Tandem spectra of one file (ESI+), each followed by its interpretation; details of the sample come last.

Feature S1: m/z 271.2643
Mz 55.055 Int 6 <C4H7+>
Mz 57.071 Int 48 <C4H9+>
Mz 69.071 Int 9 <C5H9+>
Mz 71.086 Int 36 <C5H11+>
Mz 81.071 Int 7 <C6H9+>
Mz 81.111 Int 4
Mz 81.905 Int 5
Mz 83.086 Int 23 <C6H11+>
Mz 85.102 Int 7 <C6H13+>
Mz 95.086 Int 5 <C7H11+>
Mz 97.102 Int 8 <C7H13+>
Mz 103.076 Int 30 <C5H11O2+>
Mz 111.081 Int 6 <C7H11O+>
Mz 117.091 Int 10 <C6H13O2+>
Mz 121.064 Int 6
Mz 121.101 Int 5 <C9H13+>
Mz 135.117 Int 6 <C10H15+>
Mz 149.133 Int 5 <C11H17+>
Mz 271.263 Int 100 <C17H35O2+ (precursor)>
Interpretation: Ion C17H35O2+, likely [M+H]+ of C17H34O2; structure open. Class: Fatty Acyls. (p = 0.95). tR 87.2 min.
Chance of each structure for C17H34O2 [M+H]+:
- 0.37 Methyl hexadecanoate, CCCCCCCCCCCCCCCC(=O)OC
- 0.63 none of these

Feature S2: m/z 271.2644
Mz 55.055 Int 6 <C4H7+>
Mz 57.071 Int 60 <C4H9+>
Mz 69.071 Int 26 <C5H9+>
Mz 71.086 Int 46 <C5H11+>
Mz 81.071 Int 6 <C6H9+>
Mz 83.086 Int 25 <C6H11+>
Mz 85.102 Int 11 <C6H13+>
Mz 89.061 Int 8
Mz 95.086 Int 11 <C7H11+>
Mz 97.102 Int 10 <C7H13+>
Mz 103.076 Int 42 <C5H11O2+>
Mz 109.101 Int 8 <C8H13+>
Mz 112.088 Int 7
Mz 117.091 Int 30 <C6H13O2+>
Mz 135.116 Int 7
Mz 139.112 Int 8 <C9H15O+>
Mz 197.950 Int 5
Mz 271.264 Int 100 <C17H35O2+ (precursor)>
Interpretation: Ion C17H35O2+, likely [M+H]+ of C17H34O2; structure open. Class: Fatty Acyls. (p = 0.96). tR 87.3 min.
Chance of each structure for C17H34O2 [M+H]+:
- 0.37 Methyl hexadecanoate, CCCCCCCCCCCCCCCC(=O)OC
- 0.63 none of these

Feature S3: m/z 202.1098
Mz 68.051 Int 2
Mz 79.030 Int 4 <C4H3N2+>
Mz 81.046 Int 1
Mz 92.050 Int 1
Mz 93.045 Int 3
Mz 95.061 Int 1
Mz 107.061 Int 2
Mz 119.061 Int 1
Mz 120.056 Int 13 <C6H6N3+>
Mz 121.064 Int 3
Mz 122.072 Int 1
Mz 123.079 Int 2
Mz 124.087 Int 1
Mz 134.071 Int 4 <C7H8N3+>
Mz 136.087 Int 2
Mz 148.087 Int 1
Mz 149.083 Int 1
Mz 160.087 Int 1
Mz 161.082 Int 100 <C8H9N4+>
Mz 162.090 Int 6
Mz 175.098 Int 4
Mz 179.093 Int 14
Mz 185.082 Int 1
Mz 202.109 Int 36 <C10H12N5+ (precursor)>
Interpretation: Composition C10H12N5+; not identified further. (p = 0.99). tR 87.3 min.

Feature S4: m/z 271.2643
Mz 53.022 Int 4
Mz 55.055 Int 7 <C4H7+>
Mz 57.071 Int 50 <C4H9+>
Mz 61.077 Int 5
Mz 69.071 Int 11 <C5H9+>
Mz 71.086 Int 30 <C5H11+>
Mz 81.071 Int 5 <C6H9+>
Mz 83.086 Int 24 <C6H11+>
Mz 85.102 Int 11 <C6H13+>
Mz 95.086 Int 7 <C7H11+>
Mz 97.102 Int 11 <C7H13+>
Mz 103.076 Int 35 <C5H11O2+>
Mz 117.092 Int 23 <C6H13O2+>
Mz 143.015 Int 5
Mz 271.264 Int 100 <C17H35O2+ (precursor)>
Interpretation: Ion C17H35O2+, likely [M+H]+ of C17H34O2; structure open. Class: Fatty Acyls. (p = 0.99). tR 87.4 min.

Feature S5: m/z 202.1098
Mz 68.050 Int 1
Mz 79.030 Int 4 <C4H3N2+>
Mz 81.046 Int 1
Mz 92.050 Int 1
Mz 93.045 Int 3
Mz 95.061 Int 1
Mz 107.061 Int 1
Mz 119.061 Int 2
Mz 120.056 Int 14 <C6H6N3+>
Mz 121.064 Int 3
Mz 123.079 Int 1
Mz 134.072 Int 5 <C7H8N3+>
Mz 136.087 Int 2
Mz 148.087 Int 2
Mz 160.087 Int 1
Mz 161.082 Int 100 <C8H9N4+>
Mz 162.090 Int 4
Mz 175.098 Int 5 <C9H11N4+>
Mz 179.093 Int 15
Mz 202.109 Int 37 <C10H12N5+ (precursor)>
Interpretation: Composition C10H12N5+; not identified further. (p = 0.99). tR 87.3 min.

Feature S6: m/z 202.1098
Mz 68.051 Int 1
Mz 79.030 Int 3
Mz 81.046 Int 1
Mz 93.045 Int 3
Mz 95.061 Int 1
Mz 107.061 Int 1
Mz 119.061 Int 2
Mz 120.056 Int 14 <C6H6N3+>
Mz 121.064 Int 2
Mz 122.072 Int 1
Mz 134.071 Int 4
Mz 136.087 Int 2
Mz 148.087 Int 1
Mz 149.082 Int 1
Mz 159.067 Int 1
Mz 160.087 Int 1
Mz 161.082 Int 100 <C8H9N4+>
Mz 162.090 Int 4
Mz 175.098 Int 3
Mz 179.093 Int 13
Mz 202.109 Int 34 <C10H12N5+ (precursor)>
Interpretation: Composition C10H12N5+; not identified further. (p = 0.99). tR 87.2 min.

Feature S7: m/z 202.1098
Mz 68.051 Int 2
Mz 79.030 Int 4
Mz 81.046 Int 1
Mz 83.061 Int 1
Mz 93.045 Int 3
Mz 95.061 Int 1
Mz 107.061 Int 1
Mz 119.061 Int 1
Mz 120.056 Int 15 <C6H6N3+>
Mz 121.064 Int 3
Mz 122.072 Int 2
Mz 123.079 Int 1
Mz 134.072 Int 6 <C7H8N3+>
Mz 136.087 Int 2
Mz 148.087 Int 1
Mz 160.087 Int 2
Mz 161.082 Int 100 <C8H9N4+>
Mz 162.090 Int 5
Mz 175.098 Int 5 <C9H11N4+>
Mz 179.093 Int 14
Mz 185.082 Int 1
Mz 202.109 Int 37 <C10H12N5+ (precursor)>
Interpretation: Composition C10H12N5+; not identified further. (p = 0.99). tR 87.4 min.

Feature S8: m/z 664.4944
Mz 56.087 Int 5
Mz 57.071 Int 11 <C4H9+>
Mz 59.960 Int 5
Mz 69.071 Int 9 <C5H9+>
Mz 71.086 Int 25 <C5H11+>
Mz 81.071 Int 15 <C6H9+>
Mz 83.086 Int 10 <C6H11+>
Mz 85.102 Int 8 <C6H13+>
Mz 95.086 Int 8 <C7H11+>
Mz 97.102 Int 10 <C7H13+>
Mz 109.102 Int 10 <C8H13+>
Mz 111.117 Int 9 <C8H15+>
Mz 123.117 Int 11 <C9H15+>
Mz 139.058 Int 7
Mz 209.137 Int 6
Mz 277.932 Int 7
Mz 523.473 Int 100
Interpretation: phosphatidylethanolamine; PE 30:0; C35H70NO8P; [M+H]+. tR 87.4 min.

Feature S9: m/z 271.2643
Mz 55.055 Int 7 <C4H7+>
Mz 57.071 Int 63 <C4H9+>
Mz 59.050 Int 6 <C3H7O+>
Mz 67.046 Int 5
Mz 69.071 Int 28 <C5H9+>
Mz 71.086 Int 32 <C5H11+>
Mz 83.086 Int 13 <C6H11+>
Mz 85.102 Int 11 <C6H13+>
Mz 89.060 Int 5
Mz 97.102 Int 13 <C7H13+>
Mz 103.076 Int 46 <C5H11O2+>
Mz 109.102 Int 7 <C8H13+>
Mz 117.091 Int 24 <C6H13O2+>
Mz 121.065 Int 8
Mz 121.102 Int 10 <C9H13+>
Mz 232.143 Int 6
Mz 271.264 Int 100 <C17H35O2+ (precursor)>
Interpretation: Ion C17H35O2+, likely [M+H]+ of C17H34O2; structure open. (p = 0.98). tR 87.3 min.

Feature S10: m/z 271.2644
Mz 53.024 Int 5
Mz 55.055 Int 8 <C4H7+>
Mz 57.071 Int 49 <C4H9+>
Mz 69.071 Int 23 <C5H9+>
Mz 70.051 Int 5
Mz 71.086 Int 25 <C5H11+>
Mz 83.086 Int 25 <C6H11+>
Mz 85.102 Int 14 <C6H13+>
Mz 89.060 Int 6
Mz 95.086 Int 10 <C7H11+>
Mz 97.066 Int 8 <C6H9O+>
Mz 97.102 Int 13 <C7H13+>
Mz 103.076 Int 45 <C5H11O2+>
Mz 117.092 Int 26 <C6H13O2+>
Mz 121.065 Int 8
Mz 230.141 Int 8
Mz 271.263 Int 100 <C17H35O2+ (precursor)>
Interpretation: Ion C17H35O2+, likely [M+H]+ of C17H34O2; structure open. Class: Fatty Acyls. (p = 0.98). tR 87.3 min.

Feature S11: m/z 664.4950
Mz 57.071 Int 14 <C4H9+>
Mz 71.087 Int 22 <C5H11+>
Mz 81.071 Int 22 <C6H9+>
Mz 83.086 Int 9 <C6H11+>
Mz 84.969 Int 5
Mz 85.102 Int 13 <C6H13+>
Mz 95.086 Int 41 <C7H11+>
Mz 97.102 Int 8 <C7H13+>
Mz 109.102 Int 26 <C8H13+>
Mz 111.118 Int 13 <C8H15+>
Mz 123.118 Int 12 <C9H15+>
Mz 137.133 Int 10 <C10H17+>
Mz 237.166 Int 6
Mz 523.473 Int 100
Mz 531.497 Int 7
Interpretation: Fragments are those of a phosphatidylethanolamine. Mass fits PE 30:0, C35H70NO8P, as [M+H]+. tR 87.3 min.

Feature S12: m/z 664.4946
Mz 57.071 Int 12 <C4H9+>
Mz 59.068 Int 4
Mz 69.071 Int 6 <C5H9+>
Mz 71.086 Int 20 <C5H11+>
Mz 81.071 Int 21 <C6H9+>
Mz 83.086 Int 9 <C6H11+>
Mz 85.102 Int 10 <C6H13+>
Mz 95.086 Int 21 <C7H11+>
Mz 97.102 Int 8 <C7H13+>
Mz 109.102 Int 24 <C8H13+>
Mz 111.118 Int 6 <C8H15+>
Mz 123.117 Int 12 <C9H15+>
Mz 523.474 Int 100 <C33H63O4+>
Mz 608.087 Int 6
Interpretation: Fragments are those of a phosphatidylethanolamine. Mass fits PE 30:0, C35H70NO8P, as [M+H]+. tR 87.3 min.

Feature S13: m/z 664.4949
Mz 57.071 Int 18 <C4H9+>
Mz 69.071 Int 7 <C5H9+>
Mz 71.087 Int 9 <C5H11+>
Mz 81.071 Int 16 <C6H9+>
Mz 83.086 Int 9 <C6H11+>
Mz 85.102 Int 8 <C6H13+>
Mz 95.087 Int 25 <C7H11+>
Mz 97.102 Int 9 <C7H13+>
Mz 109.102 Int 17 <C8H13+>
Mz 111.118 Int 7 <C8H15+>
Mz 123.117 Int 8 <C9H15+>
Mz 124.085 Int 4
Mz 137.133 Int 5 <C10H17+>
Mz 523.473 Int 100
Mz 617.895 Int 5
Interpretation: [M+H]+ of PE 30:0, C35H70NO8P (rule-based lipid annotation). tR 87.3 min.

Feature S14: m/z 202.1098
Mz 68.050 Int 1
Mz 79.030 Int 5 <C4H3N2+>
Mz 81.046 Int 1
Mz 83.061 Int 1
Mz 93.045 Int 3
Mz 95.061 Int 1
Mz 97.077 Int 1
Mz 107.061 Int 1
Mz 119.061 Int 1
Mz 120.056 Int 15 <C6H6N3+>
Mz 121.064 Int 3
Mz 122.072 Int 2
Mz 123.080 Int 1
Mz 124.087 Int 1
Mz 134.071 Int 5 <C7H8N3+>
Mz 136.087 Int 2
Mz 148.087 Int 1
Mz 149.082 Int 1
Mz 161.082 Int 100 <C8H9N4+>
Mz 162.090 Int 4
Mz 175.098 Int 5
Mz 179.093 Int 13
Mz 202.109 Int 38 <C10H12N5+ (precursor)>
Interpretation: Composition C10H12N5+; not identified further. (p = 0.99). tR 87.4 min.

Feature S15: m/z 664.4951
Mz 57.071 Int 19 <C4H9+>
Mz 69.071 Int 6 <C5H9+>
Mz 71.086 Int 17 <C5H11+>
Mz 71.900 Int 4
Mz 81.071 Int 8 <C6H9+>
Mz 83.086 Int 10 <C6H11+>
Mz 85.102 Int 19 <C6H13+>
Mz 95.086 Int 28 <C7H11+>
Mz 97.102 Int 20 <C7H13+>
Mz 109.102 Int 6 <C8H13+>
Mz 111.117 Int 6 <C8H15+>
Mz 123.118 Int 8 <C9H15+>
Mz 254.249 Int 5 <C16H32NO+>
Mz 285.698 Int 4
Mz 384.157 Int 5
Mz 523.473 Int 100
Interpretation: Fragments are those of a phosphatidylethanolamine. Mass fits PE 30:0, C35H70NO8P, as [M+H]+. tR 87.2 min.

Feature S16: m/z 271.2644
Mz 57.071 Int 53 <C4H9+>
Mz 69.071 Int 20 <C5H9+>
Mz 71.086 Int 26 <C5H11+>
Mz 81.071 Int 5 <C6H9+>
Mz 83.086 Int 22 <C6H11+>
Mz 85.102 Int 10 <C6H13+>
Mz 93.071 Int 4 <C7H9+>
Mz 95.086 Int 6 <C7H11+>
Mz 97.102 Int 5 <C7H13+>
Mz 103.076 Int 35 <C5H11O2+>
Mz 111.081 Int 5 <C7H11O+>
Mz 117.091 Int 26 <C6H13O2+>
Mz 121.101 Int 7 <C9H13+>
Mz 147.067 Int 6
Mz 271.263 Int 100 <C17H35O2+ (precursor)>
Interpretation: Ion C17H35O2+, likely [M+H]+ of C17H34O2; structure open. Class: Fatty Acyls. (p = 0.95). tR 87.2 min.
Chance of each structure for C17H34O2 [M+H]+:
- 0.37 Methyl hexadecanoate, CCCCCCCCCCCCCCCC(=O)OC
- 0.63 none of these

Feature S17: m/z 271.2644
Mz 55.055 Int 9 <C4H7+>
Mz 57.071 Int 66 <C4H9+>
Mz 58.993 Int 4
Mz 69.071 Int 30 <C5H9+>
Mz 71.050 Int 5 <C4H7O+>
Mz 71.086 Int 33 <C5H11+>
Mz 81.071 Int 8 <C6H9+>
Mz 82.877 Int 5
Mz 83.086 Int 27 <C6H11+>
Mz 85.102 Int 23 <C6H13+>
Mz 89.060 Int 5
Mz 91.935 Int 4
Mz 93.071 Int 5 <C7H9+>
Mz 95.086 Int 19 <C7H11+>
Mz 97.102 Int 11 <C7H13+>
Mz 101.924 Int 5
Mz 103.076 Int 40 <C5H11O2+>
Mz 113.014 Int 5
Mz 117.091 Int 32 <C6H13O2+>
Mz 125.096 Int 5
Mz 149.133 Int 7 <C11H17+>
Mz 175.098 Int 5
Mz 179.986 Int 5
Mz 188.094 Int 5
Mz 271.263 Int 100 <C17H35O2+ (precursor)>
Interpretation: Ion C17H35O2+, likely [M+H]+ of C17H34O2; structure open. Class: Fatty Acyls. (p = 0.95). tR 87.3 min.
Chance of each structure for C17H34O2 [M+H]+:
- 0.37 Methyl hexadecanoate, CCCCCCCCCCCCCCCC(=O)OC
- 0.63 none of these

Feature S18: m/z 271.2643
Mz 55.055 Int 9 <C4H7+>
Mz 57.071 Int 40 <C4H9+>
Mz 57.949 Int 4
Mz 59.050 Int 6 <C3H7O+>
Mz 69.071 Int 18 <C5H9+>
Mz 71.086 Int 24 <C5H11+>
Mz 81.071 Int 6 <C6H9+>
Mz 83.086 Int 9 <C6H11+>
Mz 85.102 Int 15 <C6H13+>
Mz 95.087 Int 7 <C7H11+>
Mz 97.102 Int 10 <C7H13+>
Mz 103.076 Int 31 <C5H11O2+>
Mz 107.061 Int 4
Mz 117.092 Int 30 <C6H13O2+>
Mz 121.065 Int 4
Mz 135.117 Int 6 <C10H15+>
Mz 136.087 Int 6
Mz 271.263 Int 100 <C17H35O2+ (precursor)>
Interpretation: Ion C17H35O2+, likely [M+H]+ of C17H34O2; structure open. Class: Fatty Acyls. (p = 0.95). tR 87.4 min.
Chance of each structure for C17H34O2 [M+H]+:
- 0.37 Methyl hexadecanoate, CCCCCCCCCCCCCCCC(=O)OC
- 0.63 none of these

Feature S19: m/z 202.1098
Mz 68.050 Int 1
Mz 79.030 Int 3
Mz 81.046 Int 2
Mz 83.061 Int 1
Mz 92.050 Int 1
Mz 93.045 Int 3
Mz 95.061 Int 1
Mz 107.061 Int 2
Mz 119.061 Int 1
Mz 120.056 Int 13 <C6H6N3+>
Mz 121.064 Int 3
Mz 122.072 Int 1
Mz 134.071 Int 5 <C7H8N3+>
Mz 136.087 Int 2
Mz 147.066 Int 1
Mz 148.087 Int 1
Mz 159.067 Int 1
Mz 161.082 Int 100 <C8H9N4+>
Mz 162.090 Int 4
Mz 175.098 Int 4
Mz 179.093 Int 14
Mz 185.082 Int 1
Mz 202.109 Int 37 <C10H12N5+ (precursor)>
Interpretation: Composition C10H12N5+; not identified further. (p = 0.99). tR 87.2 min.

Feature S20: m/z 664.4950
Mz 57.071 Int 26 <C4H9+>
Mz 69.071 Int 11 <C5H9+>
Mz 71.086 Int 24 <C5H11+>
Mz 81.071 Int 13 <C6H9+>
Mz 83.086 Int 7 <C6H11+>
Mz 85.102 Int 9 <C6H13+>
Mz 91.037 Int 5
Mz 95.086 Int 30 <C7H11+>
Mz 97.102 Int 13 <C7H13+>
Mz 109.102 Int 6 <C8H13+>
Mz 111.117 Int 6 <C8H15+>
Mz 123.117 Int 10 <C9H15+>
Mz 136.977 Int 7
Mz 485.100 Int 5
Mz 523.473 Int 100
Mz 648.315 Int 7
Interpretation: Level 3: PE 30:0 | C35H70NO8P | [M+H]+. tR 87.3 min.

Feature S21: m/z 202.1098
Mz 68.050 Int 1
Mz 79.030 Int 4 <C4H3N2+>
Mz 81.046 Int 1
Mz 83.061 Int 1
Mz 93.045 Int 3
Mz 95.061 Int 1
Mz 107.061 Int 2
Mz 119.061 Int 1
Mz 120.056 Int 13 <C6H6N3+>
Mz 121.064 Int 3
Mz 122.071 Int 1
Mz 124.087 Int 1
Mz 134.071 Int 4 <C7H8N3+>
Mz 136.087 Int 2
Mz 149.082 Int 1
Mz 159.067 Int 1
Mz 160.087 Int 1
Mz 161.082 Int 100 <C8H9N4+>
Mz 162.090 Int 4
Mz 175.098 Int 4 <C9H11N4+>
Mz 179.093 Int 15
Mz 185.082 Int 1
Mz 202.109 Int 37 <C10H12N5+ (precursor)>
Interpretation: Composition C10H12N5+; not identified further. (p = 0.99). tR 87.3 min.

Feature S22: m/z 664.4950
Mz 57.071 Int 29 <C4H9+>
Mz 69.071 Int 24 <C5H9+>
Mz 71.087 Int 22 <C5H11+>
Mz 81.071 Int 23 <C6H9+>
Mz 83.087 Int 23 <C6H11+>
Mz 85.066 Int 6 <C5H9O+>
Mz 85.102 Int 10 <C6H13+>
Mz 95.087 Int 34 <C7H11+>
Mz 97.102 Int 14 <C7H13+>
Mz 97.954 Int 5
Mz 109.102 Int 27 <C8H13+>
Mz 111.118 Int 7 <C8H15+>
Mz 123.117 Int 9 <C9H15+>
Mz 137.133 Int 8 <C10H17+>
Mz 507.909 Int 6
Mz 523.472 Int 100
Interpretation: Level 3: PE 30:0 | C35H70NO8P | [M+H]+. Only the total of carbons and double bonds is known. tR 87.2 min.

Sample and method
Organism: Streptomyces coelicolor
Mass spectrometer: Diones UltiMate 3000
Study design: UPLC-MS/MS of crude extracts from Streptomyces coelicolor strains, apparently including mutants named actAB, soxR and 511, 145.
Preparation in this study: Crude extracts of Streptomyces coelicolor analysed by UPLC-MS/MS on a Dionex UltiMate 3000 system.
Data set: Streptomyces data August 2019
Tags: Streptomyces
